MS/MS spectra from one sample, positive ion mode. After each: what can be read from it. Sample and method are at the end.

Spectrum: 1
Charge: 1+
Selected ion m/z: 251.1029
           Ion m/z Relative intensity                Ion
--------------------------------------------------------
           88.0394                211         C3H6NO2+
          146.0601                999          C9H8NO+
          215.0818                 58      C12H11N2O2+
          215.1154                 11
          216.0655                 11
          233.0922                 67      C12H13N2O3+
          233.1284                 31
          251.1031                186 C12H15N2O4+ (precursor)
-> Ion C12H15N2O4+, likely [M+H]+ of C12H14N2O4; structure open. Confidence 0.80. RT = 42 s.
Possible structures for C12H14N2O4 [M+H]+ (probability): COC(=O)C(N)CC1(O)C(=O)Nc2ccccc21 (in silico) 0.10; something else 0.90

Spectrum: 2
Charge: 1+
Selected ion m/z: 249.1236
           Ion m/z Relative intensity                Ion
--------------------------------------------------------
          127.0755                377         C7H11O2+
          187.0859                 10
          187.1227                 16
          188.0939                 27
          189.1030                 10
          190.0869                 10
          203.0832                 12
          203.1178                 63       C12H15N2O+
          205.1332                 17
          216.0896                 53
          217.0975                 35      C12H13N2O2+
          221.1272                 10
          231.0805                 28
          231.1131                781      C13H15N2O2+
          231.1506                 40
          232.0981                 11
          249.1249                999 C13H17N2O3+ (precursor)
-> Composition C13H17N2O3+; not identified further. Confidence 1.00. RT = 42 s

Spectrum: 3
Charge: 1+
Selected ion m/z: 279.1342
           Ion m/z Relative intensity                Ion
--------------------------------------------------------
           99.0442                 14          C5H7O2+
          116.0705                 17        C5H10NO2+
          146.0602                 20          C9H8NO+
          147.0918                232         C9H11N2+
          149.0236                 62          C8H5O3+
          159.0840                 21
          163.0867                110        C9H11N2O+
          215.1204                 13
          216.1035                 15
          217.1341                 29       C13H17N2O+
          218.1179                 14       C13H16NO2+
          219.1129                 27      C12H15N2O2+
          229.0976                 42      C13H13N2O2+
          233.0948                 15
          233.1283                 42      C13H17N2O2+
          234.1126                 15       C13H16NO3+
          235.1080                 13      C12H15N2O3+
          235.1440                 46      C13H19N2O2+
          243.1137                 21      C14H15N2O2+
          244.0950                 13
          247.0733                 20
          247.1075                108      C13H15N2O3+
          247.1447                 23
          261.0882                 48
          261.1237                181      C14H17N2O3+
          261.1632                 24
          262.1081                 27       C14H16NO4+
          279.1356                999 C14H19N2O4+ (precursor)
-> Ion C14H19N2O4+, likely [M+H]+ of C14H18N2O4; structure open. Confidence 0.78. RT = 43 s

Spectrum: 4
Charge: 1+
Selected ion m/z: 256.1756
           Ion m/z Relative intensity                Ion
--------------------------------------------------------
           87.0442                 18
           89.0598                999 C4H9O2+ (piece *CCOCCO)
          107.0704                 15
          133.0860                709 C6H13O3+ (piece *CCOCCOCCO)
          151.0966                 65 C6H15O4+ (piece *OCCOCCOCCO)
          177.1123                 91 C8H17O4+ (piece *CCOCCOCCOCCO)
          195.1229                 51 C8H19O5+ (piece *OCCOCCOCCOCCO)
          196.1330                 16
          238.0703                 11
          239.1491                810        C10H23O6+
-> C10H22O6, seen as [M+NH4]+; assigned to pentaethylene glycol, OCCOCCOCCOCCOCCO. Likely class: Organooxygen compounds. Confidence 0.91. RT = 43 s.
Possible structures for C10H22O6 [M+NH4]+ (probability): pentaethylene glycol, OCCOCCOCCOCCOCCO 0.91; something else 0.09

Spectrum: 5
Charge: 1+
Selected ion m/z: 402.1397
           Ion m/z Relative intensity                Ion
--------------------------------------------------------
           85.0285                274          C4H5O2+
           97.0283                140          C5H5O2+
          111.0442                157          C6H7O2+
          127.0395                216          C6H7O3+
          189.0912                148        C12H13O2+
          213.0908                152        C14H13O2+
          229.0857                209        C14H13O3+
          231.1026                142        C14H15O3+
          239.1488                225
          257.0811                273        C15H13O4+
          259.0968                200        C15H15O4+
          275.0917                333        C15H15O5+
          285.0755                194        C16H13O5+
          285.1119                200
          293.1026                265        C15H17O6+
          303.0865                433        C16H15O6+
          303.1230                300
          307.0817                178        C15H15O7+
          321.0976                607        C16H17O7+
          331.0813                269        C17H15O7+
          331.1182                198
          339.1092                397
          349.0924                747        C17H17O8+
          349.1291                246
          367.0637                168
          367.1030                999        C17H19O9+
          367.1473                232
          385.1129                502       C17H21O10+
-> Ion C17H24NO10+, likely [M+NH4]+ of C17H20O10; structure open. Confidence 0.93. RT = 46 s

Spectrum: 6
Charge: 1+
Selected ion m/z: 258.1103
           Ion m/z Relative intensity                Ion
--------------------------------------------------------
           86.0965                 51          C5H12N+
          104.1071                999         C5H14NO+
          112.0509                 16
          125.0000                 89         C2H6O4P+
          142.9387                350
          180.1029                 12
          184.0735                 47       C5H15NO4P+
          194.0822                 12
          198.0766                 10
          198.1125                 46
          212.0934                 13
          240.0779                 43
          240.1254                 17
          241.0721                 11
          258.1123                170 C8H21NO6P+ (precursor)
-> Composition C8H21NO6P+; not identified further. Confidence 0.98. RT = 47 s

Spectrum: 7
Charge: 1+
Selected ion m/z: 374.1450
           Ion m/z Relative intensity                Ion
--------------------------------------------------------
           85.0286                999          C4H5O2+
           87.0442                247          C4H7O2+
           97.0285                466          C5H5O2+
           99.0442                258          C5H7O2+
          109.0286                152          C6H5O2+
          111.0440                130          C6H7O2+
          127.0392                580          C6H7O3+
          145.0496                848          C6H9O4+
          159.0654                205         C7H11O4+
          163.0604                273         C6H11O5+
          177.0765                241         C7H13O5+
          201.0911                133        C13H13O2+
          229.0861                124        C14H13O3+
          233.0811                131        C13H13O4+
          247.0606                119        C13H11O5+
          247.0965                226        C14H15O4+
          275.0914                329        C15H15O5+
          293.0658                254        C14H13O7+
          293.1030                281        C15H17O6+
          303.0864                163        C16H15O6+
          311.0775                218
          311.1159                143
          321.0600                219
          321.0971                371        C16H17O7+
          339.0728                306
          339.1072                405        C16H19O8+
          357.0815                153
          357.1187                220        C16H21O9+
-> Tentative composition C16H24NO9+. Confidence 0.88. RT = 48 s

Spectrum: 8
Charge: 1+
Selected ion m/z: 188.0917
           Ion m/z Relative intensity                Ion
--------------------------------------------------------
           82.0653                122           C5H8N+
           83.0493                400           C5H7O+
           83.0857                 43           C6H11+
           84.0446                425          C4H6NO+
           85.0286                360          C4H5O2+
           86.0602                137          C4H8NO+
           96.0444                 40
           97.0285                 32
           98.0600                 74          C5H8NO+
           98.0965                 25
          100.0758                 69         C5H10NO+
          110.0602                246          C6H8NO+
          111.0442                744          C6H7O2+
          114.0551                105         C5H8NO2+
          124.0757                 50         C7H10NO+
          125.0961                 33
          126.0550                395         C6H8NO2+
          128.0706                999        C6H10NO2+
          129.0546                116          C6H9O3+
          129.0658                 45
          140.0708                 45        C7H10NO2+
          142.0865                 86        C7H12NO2+
          146.0812                205        C6H12NO3+
          152.0708                143        C8H10NO2+
          153.0911                 37
          156.0656                 44        C7H10NO3+
          170.0813                435        C8H12NO3+
          188.0918                356 C8H14NO4+ (precursor)
-> Composition C8H14NO4+; not identified further. Likely class: Organooxygen compounds. Confidence 1.00. RT = 49 s

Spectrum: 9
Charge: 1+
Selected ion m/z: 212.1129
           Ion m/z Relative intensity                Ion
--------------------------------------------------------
           81.0337                 47           C5H5O+
           85.0286                887          C4H5O2+
           87.0442                195          C4H7O2+
           89.0599                288          C4H9O2+
           91.0390                 87          C3H7O3+
           97.0285                259          C5H5O2+
           99.0442                350          C5H7O2+
          105.0549                 66          C4H9O3+
          111.0443                 55          C6H7O2+
          113.0594                 48          C6H9O2+
          115.0391                 83          C5H7O3+
          127.0391                999          C6H7O3+
          129.0546                 61          C6H9O3+
          133.0498                 73          C5H9O4+
          133.0860                137         C6H13O3+
          141.0551                 97          C7H9O3+
          141.1384                 51
          145.0497                609          C6H9O4+
          152.0703                 76
          159.0654                284         C7H11O4+
          163.0601                 67         C6H11O5+
          166.0864                 57
          177.0762                105         C7H13O5+
          194.0448                133
          194.0813                 76
          194.1178                 49
          194.1548                 46
          195.1228                228
-> Ion C7H18NO6+, likely [M+NH4]+ of C7H14O6; structure open. Confidence 0.98. RT = 50 s

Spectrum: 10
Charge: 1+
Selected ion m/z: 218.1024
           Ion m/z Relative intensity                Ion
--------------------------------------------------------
           84.0446                181          C4H6NO+
           85.0286                780          C4H5O2+
           88.0219                170
           96.0444                136          C5H6NO+
           98.0603                237          C5H8NO+
           99.0441                 69          C5H7O2+
          108.0445                 68          C6H6NO+
          109.0285                 86          C6H5O2+
          111.0441                180          C6H7O2+
          113.0599                 71          C6H9O2+
          126.0551                543         C6H8NO2+
          138.0552                999         C7H8NO2+
          140.0706                358        C7H10NO2+
          141.0548                163          C7H9O3+
          144.0656                 80        C6H10NO3+
          150.0547                 80         C8H8NO2+
          155.1066                132
          156.0744                 83
          158.0816                325        C7H12NO3+
          159.0656                133         C7H11O4+
          165.0905                 67
          168.0661                178        C8H10NO3+
          182.0813                370        C9H12NO3+
          183.0660                 72         C9H11O4+
          183.1016                142
          194.9739                 74
          200.0922                189        C9H14NO4+
          201.1122                 83
-> Composition C9H16NO5+; not identified further. Confidence 1.00. RT = 51 s

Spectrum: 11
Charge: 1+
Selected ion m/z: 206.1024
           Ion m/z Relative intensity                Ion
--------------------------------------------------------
           82.0653                110           C5H8N+
           83.0493                270           C5H7O+
           84.0445                264          C4H6NO+
           85.0285                285          C4H5O2+
           86.0601                160          C4H8NO+
           88.0759                 75         C4H10NO+
           97.0285                 78          C5H5O2+
           97.0649                 51           C6H9O+
           98.0602                 87          C5H8NO+
           99.0441                 55          C5H7O2+
          100.0755                 58         C5H10NO+
          110.0602                245          C6H8NO+
          111.0442                636          C6H7O2+
          112.0760                 66         C6H10NO+
          113.0599                134          C6H9O2+
          114.0553                 67         C5H8NO2+
          126.0551                480         C6H8NO2+
          128.0707                999        C6H10NO2+
          128.9507                168
          129.0544                123          C6H9O3+
          146.0814                303        C6H12NO3+
          146.9617                 63
          152.0706                186        C8H10NO2+
          156.0658                 73        C7H10NO3+
          170.0813                919        C8H12NO3+
          171.0655                 57         C8H11O4+
          188.0920                458        C8H14NO4+
          188.1281                 86
-> Ion C8H16NO5+, likely [M+H]+ of C8H15NO5; structure open. Confidence 0.94. RT = 51 s

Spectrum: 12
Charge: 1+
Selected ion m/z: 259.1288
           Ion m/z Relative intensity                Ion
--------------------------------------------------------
           84.0447                  9          C4H6NO+
           86.0602                  6
           98.0601                 11          C5H8NO+
          100.0761                  7
          110.0602                  8
          111.0442                  6
          114.0551                  6
          116.0707                  7
          124.0758                  7
          151.0866                 12        C8H11N2O+
          152.0711                  6
          153.0658                  6
          163.0868                  9        C9H11N2O+
          170.0813                 13        C8H12NO3+
          181.0970                  6
          184.0844                101      C8H12N2O3+•
          185.0923                 22       C8H13N2O3+
          199.1067                 14
          208.0843                  9
          211.1082                 11      C10H15N2O3+
          212.0792                 27      C9H12N2O4+•
          213.0872                 61       C9H13N2O4+
          214.0950                  7
          223.1080                 42      C11H15N2O3+
          241.0824                 17
          241.1181                 32      C11H17N2O4+
          244.1056                210     C10H16N2O5+•
          259.1287                999 C11H19N2O5+ (precursor)
-> Ion C11H19N2O5+, likely [M+H]+ of C11H18N2O5; structure open. Confidence 0.98. RT = 54 s.
Possible structures for C11H18N2O5 [M+H]+ (probability): aplysiapalythine C, CN=C1CC(O)(CO)CC(NCC(=O)O)=C1OC 0.29; COC1=C(NC=C(O)CO)CC(O)(CO)CC1=N (in silico) 0.06; something else 0.65

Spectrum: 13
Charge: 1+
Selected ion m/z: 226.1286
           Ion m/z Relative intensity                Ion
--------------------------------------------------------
           75.0444                526          C3H7O2+
           81.0337                184           C5H5O+
           83.0493                112           C5H7O+
           84.0810                134
           85.0286                679          C4H5O2+
           85.0650                107           C5H9O+
           87.0442                887          C4H7O2+
           95.0492                144           C6H7O+
           97.0285                412          C5H5O2+
           99.0442                859          C5H7O2+
          101.0599                143          C5H9O2+
          103.0755                124         C5H11O2+
          105.0547                101          C4H9O3+
          109.0285                174          C6H5O2+
          111.0442                195          C6H7O2+
          113.0598                237          C6H9O2+
          115.0390                163          C5H7O3+
          127.0391                999          C6H7O3+
          129.0547                269          C6H9O3+
          141.0548                311          C7H9O3+
          145.0498                144          C6H9O4+
          159.0654                807         C7H11O4+
          173.0812                250         C8H13O4+
          177.0762                101         C7H13O5+
          191.0921                145         C8H15O5+
          208.0602                135
          208.0947                112
          208.1330                145
-> Ion C8H20NO6+, likely [M+NH4]+ of C8H16O6; structure open. Likely class: Organooxygen compounds. Confidence 0.96. RT = 56 s

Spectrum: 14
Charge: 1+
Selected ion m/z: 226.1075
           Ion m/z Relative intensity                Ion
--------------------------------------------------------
           81.0338                106           C5H5O+
           84.0810                107          C5H10N+
           85.0286                407          C4H5O2+
           87.0442                300          C4H7O2+
           89.0599                177          C4H9O2+
           97.0285                241          C5H5O2+
           99.0442                431          C5H7O2+
          103.0754                312         C5H11O2+
          109.0284                108          C6H5O2+
          113.0598                156          C6H9O2+
          124.0395                313         C6H6NO2+
          124.0759                111         C7H10NO+
          127.0391                553          C6H7O3+
          129.0547                146          C6H9O3+
          133.0497                104          C5H9O4+
          141.0549                213          C7H9O3+
          145.0498                158          C6H9O4+
          156.1022                 97        C8H14NO2+
          159.0654                550         C7H11O4+
          168.0654                139        C8H10NO3+
          177.0761                121
          181.0973                178
          191.0916                112
          208.0599                111
          208.0950                158
          208.1328                147
          209.0916                123
          226.1071                999 C11H16NO4+ (precursor)
-> Formula C11H15NO4 ([M+H]+), rings plus double bonds: 5. No structure assigned. RT = 60 s

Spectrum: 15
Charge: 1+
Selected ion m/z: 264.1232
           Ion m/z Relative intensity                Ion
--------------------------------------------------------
           83.0493                 12           C5H7O+
           85.0284                 16          C4H5O2+
          110.0602                 13          C6H8NO+
          111.0441                 23          C6H7O2+
          126.0551                 13         C6H8NO2+
          127.0391                 13          C6H7O3+
          128.0708                 20        C6H10NO2+
          134.0810                 19        C5H12NO3+
          144.0657                286        C6H10NO3+
          158.0597                 16         C10H8NO+
          169.0503                 14          C8H9O4+
          170.0811                 12        C8H12NO3+
          190.0711                 35
          200.1075                 12        C13H14NO+
          202.1224                 15        C13H16NO+
          204.1022                 19       C12H14NO2+
          211.0605                 12
          211.0962                 20        C11H15O4+
          218.0809                 11
          218.1174                 28       C13H16NO2+
          220.1339                 13       C13H18NO2+
          228.1234                 15
          229.0708                 13
          229.1090                 13
          246.1110                 62
          246.1365                 19
          247.0986                 12
          264.1238                999 C14H18NO4+ (precursor)
-> Composition C14H18NO4+; not identified further. Confidence 1.00. RT = 61 s

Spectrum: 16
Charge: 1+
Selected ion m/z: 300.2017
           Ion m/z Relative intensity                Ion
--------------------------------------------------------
           87.0443                 42          C4H7O2+
           89.0598                999 C4H9O2+ (piece *CCOCCO)
           97.0285                 15
           98.0601                 18
           99.0442                 17
          107.0705                 15
          124.0759                 15
          127.0392                 22
          133.0860                598 C6H13O3+ (piece *CCOCCOCCO)
          136.0761                 16
          151.0966                 43 C6H15O4+ (piece *OCCOCCOCCO)
          152.0710                 19
          167.0821                 20
          177.1123                168
          187.0602                 46
          195.1243                 41
          236.0940                 18
          239.1492                 41 C10H23O6+ (piece *OCCOCCOCCOCCOCCO)
          240.1221                 25
          254.1026                 21
          264.0876                 22
          264.1253                 16
          265.0718                 23
          282.0964                 35
          282.1398                 37
          283.0898                 34
          283.1306                 46
          283.1755                541        C12H27O7+
-> C12H26O7, seen as [M+NH4]+; assigned to Hexaethylene glycol, OCCOCCOCCOCCOCCOCCO. Likely class: Organooxygen compounds. Confidence 0.93. RT = 61 s.
Possible structures for C12H26O7 [M+NH4]+ (probability): Hexaethylene glycol, OCCOCCOCCOCCOCCOCCO 0.93; something else 0.07

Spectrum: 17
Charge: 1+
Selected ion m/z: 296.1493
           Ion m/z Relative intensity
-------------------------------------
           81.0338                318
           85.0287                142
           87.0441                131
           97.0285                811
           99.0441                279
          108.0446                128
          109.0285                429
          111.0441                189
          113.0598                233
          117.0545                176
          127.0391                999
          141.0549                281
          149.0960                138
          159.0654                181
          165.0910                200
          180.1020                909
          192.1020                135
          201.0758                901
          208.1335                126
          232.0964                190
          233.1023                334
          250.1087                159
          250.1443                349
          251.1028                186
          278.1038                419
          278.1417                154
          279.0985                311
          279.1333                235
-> Unknown. RT = 64 s

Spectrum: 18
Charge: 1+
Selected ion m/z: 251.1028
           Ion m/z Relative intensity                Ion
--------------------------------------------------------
           88.0395                 60         C3H6NO2+
           95.0491                 12           C6H7O+
          110.0604                 13          C6H8NO+
          111.0442                 13          C6H7O2+
          114.0915                 16         C6H12NO+
          119.0605                 74          C7H7N2+
          146.0601                279          C9H8NO+
          161.1076                 36        C10H13N2+
          163.0870                 13        C9H11N2O+
          174.0765                 15        C7H12NO4+
          189.1023                 41       C11H13N2O+
          190.0861                 19       C11H12NO2+
          191.0819                 13      C10H11N2O2+
          192.1014                 13       C11H14NO2+
          205.0980                 52      C11H13N2O2+
          205.1343                 17
          206.0818                 13       C11H12NO3+
          207.0765                 17      C10H11N2O3+
          207.1126                 37      C11H15N2O2+
          215.0820                 30      C12H11N2O2+
          219.1110                 19
          223.1085                 18      C11H15N2O3+
          233.0555                 13
          233.0924                202      C12H13N2O3+
          233.1284                 86
          234.0760                 17       C12H12NO4+
          234.1125                 23
          251.1037                999 C12H15N2O4+ (precursor)
-> Composition C12H15N2O4+; not identified further. Confidence 0.99. RT = 64 s

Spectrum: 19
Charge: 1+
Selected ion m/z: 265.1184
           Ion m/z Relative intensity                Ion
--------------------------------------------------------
           83.0494                 11           C5H7O+
           84.0446                 12          C4H6NO+
          110.0603                 11          C6H8NO+
          111.0441                 14          C6H7O2+
          126.0550                 45         C6H8NO2+
          128.0707                 18        C6H10NO2+
          144.0657                 19        C6H10NO3+
          145.0695                 24
          162.0916                 11        C10H12NO+
          170.0815                 27        C8H12NO3+
          177.1026                 12       C10H13N2O+
          179.0819                 13       C9H11N2O2+
          188.0918                 35        C8H14NO4+
          202.1073                 38
          203.1176                 20       C12H15N2O+
          204.1020                 17       C12H14NO2+
          205.0979                 23      C11H13N2O2+
          219.1136                 40      C12H15N2O2+
          220.0979                 17       C12H14NO3+
          220.1181                 25
          221.1280                 22      C12H17N2O2+
          229.0989                 22
          230.0807                 11       C13H12NO3+
          237.1237                 18      C12H17N2O3+
          247.1081                214      C13H15N2O3+
          247.1446                 31
          248.0924                 31       C13H14NO4+
          265.1197                999 C13H17N2O4+ (precursor)
-> Composition C13H17N2O4+; not identified further. Confidence 0.99. RT = 68 s

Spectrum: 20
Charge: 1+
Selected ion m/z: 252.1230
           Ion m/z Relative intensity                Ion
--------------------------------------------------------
           83.0493                 28           C5H7O+
           97.0287                 24          C5H5O2+
          101.0600                 22          C5H9O2+
          111.0443                 45          C6H7O2+
          124.0758                 92         C7H10NO+
          127.0390                 35          C6H7O3+
          129.0549                 30          C6H9O3+
          139.0392                 22          C7H7O3+
          147.0637                 33
          162.0922                 21        C10H12NO+
          188.1068                 27        C12H14NO+
          189.0770                 32
          190.0861                 26       C11H12NO2+
          192.1015                 32       C11H14NO2+
          192.1382                 49
          194.1041                 27
          199.0609                 26
          206.0819                 20       C11H12NO3+
          206.1175                 76       C12H16NO2+
          207.0764                 28
          207.1143                 21
          216.1028                 25       C13H14NO2+
          220.0977                 30       C12H14NO3+
          234.0766                 45
          234.1129                238       C13H16NO3+
          234.1468                 28
          235.1087                 34
          252.1245                999 C13H18NO4+ (precursor)
-> Ion C13H18NO4+, likely [M+H]+ of C13H17NO4; structure open. Confidence 0.85. RT = 68 s

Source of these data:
Source given for the study: Ocean Environmental Samples
Mass spectrometer: Q Exactive
Method: Q Exactive LC-MS
Data set: 220420 PlumesBlooms EnvMetabOrbi
Tags: Ocean
